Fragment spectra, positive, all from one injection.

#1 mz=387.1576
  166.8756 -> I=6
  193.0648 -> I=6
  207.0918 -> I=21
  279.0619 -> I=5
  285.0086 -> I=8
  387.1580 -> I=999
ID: Unassigned. It comes off at 21.5 min.

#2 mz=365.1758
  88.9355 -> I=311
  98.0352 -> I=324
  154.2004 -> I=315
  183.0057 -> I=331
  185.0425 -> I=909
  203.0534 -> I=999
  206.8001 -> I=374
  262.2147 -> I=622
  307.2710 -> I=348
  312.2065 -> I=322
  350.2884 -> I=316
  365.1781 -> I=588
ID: No confident match or formula. It comes off at 21.7 min.

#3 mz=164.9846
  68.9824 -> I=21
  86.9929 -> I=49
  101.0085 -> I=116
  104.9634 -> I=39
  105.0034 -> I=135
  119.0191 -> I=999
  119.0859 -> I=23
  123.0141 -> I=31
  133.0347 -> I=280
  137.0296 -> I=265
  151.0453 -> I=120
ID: No annotation. It comes off at 21.7 min.

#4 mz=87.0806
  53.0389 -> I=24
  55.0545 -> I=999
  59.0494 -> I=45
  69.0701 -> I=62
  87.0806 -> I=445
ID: Ion C5H11O+, likely [M+H]+ of C5H10O; structure open. Class: Organooxygen compounds. It comes off at 20.5 min.
Assigned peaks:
87.0806 C5H11O+ (precursor)
69.0701 C5H9+
59.0494 C3H7O+
55.0545 C4H7+
Structure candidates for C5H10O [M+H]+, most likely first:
Pentanal, CCCCC=O (6%)
2-Pentanone, CCCC(C)=O (5%)
Isovaleraldehyde, CC(C)CC=O (5%)
other (84%)

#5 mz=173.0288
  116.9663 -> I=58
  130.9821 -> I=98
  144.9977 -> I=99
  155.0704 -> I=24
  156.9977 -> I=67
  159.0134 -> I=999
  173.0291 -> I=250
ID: Unassigned. It comes off at 21.6 min.

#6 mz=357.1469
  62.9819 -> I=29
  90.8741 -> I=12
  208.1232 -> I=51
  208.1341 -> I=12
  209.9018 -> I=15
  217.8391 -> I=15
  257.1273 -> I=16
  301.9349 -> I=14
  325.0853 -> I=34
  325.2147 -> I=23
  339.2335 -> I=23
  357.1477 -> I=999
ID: Not annotated. It comes off at 20.6 min.

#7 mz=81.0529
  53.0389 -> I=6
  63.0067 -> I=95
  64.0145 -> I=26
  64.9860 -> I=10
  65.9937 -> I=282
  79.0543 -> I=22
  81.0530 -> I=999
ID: No annotation. It comes off at 20.9 min.

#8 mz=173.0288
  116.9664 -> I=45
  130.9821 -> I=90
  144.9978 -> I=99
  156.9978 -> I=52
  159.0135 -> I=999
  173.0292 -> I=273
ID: No annotation. It comes off at 21.8 min.

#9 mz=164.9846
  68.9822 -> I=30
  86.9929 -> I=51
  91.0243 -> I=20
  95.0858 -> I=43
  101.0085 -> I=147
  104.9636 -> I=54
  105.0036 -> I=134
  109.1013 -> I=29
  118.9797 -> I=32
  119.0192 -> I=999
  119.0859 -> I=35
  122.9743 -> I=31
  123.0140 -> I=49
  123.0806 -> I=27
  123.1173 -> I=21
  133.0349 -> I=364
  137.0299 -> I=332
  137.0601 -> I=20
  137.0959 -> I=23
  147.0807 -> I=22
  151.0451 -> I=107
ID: Unknown. It comes off at 21.0 min.

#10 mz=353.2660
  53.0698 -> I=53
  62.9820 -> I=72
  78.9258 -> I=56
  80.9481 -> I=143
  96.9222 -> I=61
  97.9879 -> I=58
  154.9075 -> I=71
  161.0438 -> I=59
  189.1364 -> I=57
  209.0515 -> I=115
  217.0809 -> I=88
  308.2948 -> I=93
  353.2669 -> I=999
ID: Unassigned. It comes off at 21.7 min.

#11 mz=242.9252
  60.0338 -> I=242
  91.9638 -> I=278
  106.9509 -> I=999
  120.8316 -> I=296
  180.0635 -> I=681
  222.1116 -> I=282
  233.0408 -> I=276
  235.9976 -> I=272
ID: No annotation. It comes off at 21.2 min.

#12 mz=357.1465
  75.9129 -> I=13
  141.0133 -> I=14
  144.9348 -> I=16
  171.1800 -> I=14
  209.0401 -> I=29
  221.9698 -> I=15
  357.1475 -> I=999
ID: No confident match or formula. It comes off at 21.9 min.

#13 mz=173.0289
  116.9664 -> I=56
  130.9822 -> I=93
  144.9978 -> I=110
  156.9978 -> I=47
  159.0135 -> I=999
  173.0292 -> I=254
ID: Not annotated. It comes off at 21.2 min.

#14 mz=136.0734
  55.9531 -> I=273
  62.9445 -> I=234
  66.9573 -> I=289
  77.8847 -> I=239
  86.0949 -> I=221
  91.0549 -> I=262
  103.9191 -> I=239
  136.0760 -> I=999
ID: No confident match or formula. It comes off at 22.1 min.

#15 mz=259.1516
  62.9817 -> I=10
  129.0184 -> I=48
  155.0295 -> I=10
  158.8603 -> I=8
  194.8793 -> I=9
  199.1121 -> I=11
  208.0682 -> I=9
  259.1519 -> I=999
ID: No annotation. It comes off at 22.2 min.

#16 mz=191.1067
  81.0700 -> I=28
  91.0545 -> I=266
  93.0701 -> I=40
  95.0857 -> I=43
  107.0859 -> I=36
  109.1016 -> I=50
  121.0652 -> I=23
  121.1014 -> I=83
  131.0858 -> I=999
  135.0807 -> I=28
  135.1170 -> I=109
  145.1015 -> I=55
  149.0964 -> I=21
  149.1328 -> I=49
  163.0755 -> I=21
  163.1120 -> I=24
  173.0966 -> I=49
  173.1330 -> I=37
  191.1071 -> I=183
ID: Composition C12H15O2+; not identified further. It comes off at 19.9 min.
Assigned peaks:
191.1071 C12H15O2+ (precursor)
173.0966 C12H13O+
145.1015 C11H13+
135.1170 C10H15+
131.0858 C10H11+
121.1014 C9H13+
109.1016 C8H13+
95.0857 C7H11+
91.0545 C7H7+

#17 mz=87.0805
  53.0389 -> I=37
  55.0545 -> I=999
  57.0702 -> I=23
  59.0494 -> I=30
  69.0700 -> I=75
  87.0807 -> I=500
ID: Ion C5H11O+, likely [M+H]+ of C5H10O; structure open. Class: Organooxygen compounds. It comes off at 20.8 min.
Assigned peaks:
87.0807 C5H11O+ (precursor)
69.0700 C5H9+
55.0545 C4H7+
Structure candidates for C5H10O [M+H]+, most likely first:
Pentanal, CCCCC=O (6%)
2-Pentanone, CCCC(C)=O (5%)
Isovaleraldehyde, CC(C)CC=O (5%)
other (84%)

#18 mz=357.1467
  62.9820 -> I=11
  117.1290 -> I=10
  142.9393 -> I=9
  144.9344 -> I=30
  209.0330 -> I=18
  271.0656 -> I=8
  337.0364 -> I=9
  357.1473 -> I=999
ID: No annotation. It comes off at 22.1 min.

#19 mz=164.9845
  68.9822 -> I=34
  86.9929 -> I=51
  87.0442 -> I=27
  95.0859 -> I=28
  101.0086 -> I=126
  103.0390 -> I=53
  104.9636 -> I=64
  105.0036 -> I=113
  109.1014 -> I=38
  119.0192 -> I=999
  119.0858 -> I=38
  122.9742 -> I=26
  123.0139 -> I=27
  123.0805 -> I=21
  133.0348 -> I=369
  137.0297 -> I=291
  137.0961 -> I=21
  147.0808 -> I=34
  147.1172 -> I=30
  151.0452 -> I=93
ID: Unknown. It comes off at 20.6 min.

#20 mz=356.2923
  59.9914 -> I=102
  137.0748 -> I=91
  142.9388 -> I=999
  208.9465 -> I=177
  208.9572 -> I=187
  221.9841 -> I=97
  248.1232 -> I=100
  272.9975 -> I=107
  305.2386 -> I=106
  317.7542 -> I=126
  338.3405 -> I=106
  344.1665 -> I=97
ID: Unknown. It comes off at 22.0 min.

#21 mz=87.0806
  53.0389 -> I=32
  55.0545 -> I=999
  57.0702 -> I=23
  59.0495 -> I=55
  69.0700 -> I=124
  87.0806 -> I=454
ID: Ion C5H11O+, likely [M+H]+ of C5H10O; structure open. Class: Organooxygen compounds. It comes off at 20.3 min.
Assigned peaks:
87.0806 C5H11O+ (precursor)
69.0700 C5H9+
59.0495 C3H7O+
55.0545 C4H7+
Structure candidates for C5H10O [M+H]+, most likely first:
Pentanal, CCCCC=O (6%)
2-Pentanone, CCCC(C)=O (5%)
Isovaleraldehyde, CC(C)CC=O (5%)
other (84%)

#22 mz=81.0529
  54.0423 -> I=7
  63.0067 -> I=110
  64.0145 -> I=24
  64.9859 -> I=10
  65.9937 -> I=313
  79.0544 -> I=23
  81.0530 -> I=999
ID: Not annotated. It comes off at 22.0 min.

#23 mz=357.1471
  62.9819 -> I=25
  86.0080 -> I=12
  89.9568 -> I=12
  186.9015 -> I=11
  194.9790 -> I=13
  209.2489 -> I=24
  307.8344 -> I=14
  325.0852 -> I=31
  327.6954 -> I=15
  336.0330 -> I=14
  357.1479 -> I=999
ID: Unassigned. It comes off at 21.0 min.

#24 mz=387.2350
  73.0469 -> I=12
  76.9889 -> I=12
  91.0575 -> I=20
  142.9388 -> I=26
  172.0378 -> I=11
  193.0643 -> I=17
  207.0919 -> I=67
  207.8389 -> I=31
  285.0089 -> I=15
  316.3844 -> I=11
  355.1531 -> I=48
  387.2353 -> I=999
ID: Not annotated. It comes off at 22.2 min.

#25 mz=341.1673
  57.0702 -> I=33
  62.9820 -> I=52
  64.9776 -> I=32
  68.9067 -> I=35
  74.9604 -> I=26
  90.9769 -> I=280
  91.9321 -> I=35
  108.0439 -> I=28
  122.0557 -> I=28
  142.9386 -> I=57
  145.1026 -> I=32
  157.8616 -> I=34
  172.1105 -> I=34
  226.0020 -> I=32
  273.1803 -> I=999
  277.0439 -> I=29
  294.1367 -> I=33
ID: No annotation. It comes off at 21.3 min.

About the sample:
Mass spectrometer: Q Exactive HF
Preparation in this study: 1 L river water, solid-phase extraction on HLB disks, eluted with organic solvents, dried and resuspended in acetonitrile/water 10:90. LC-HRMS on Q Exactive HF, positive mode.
Material: river surface water
Setting: river, Luxembourg monitoring
Method: LC-HRMS Q Exactive HF, positive mode
Extract: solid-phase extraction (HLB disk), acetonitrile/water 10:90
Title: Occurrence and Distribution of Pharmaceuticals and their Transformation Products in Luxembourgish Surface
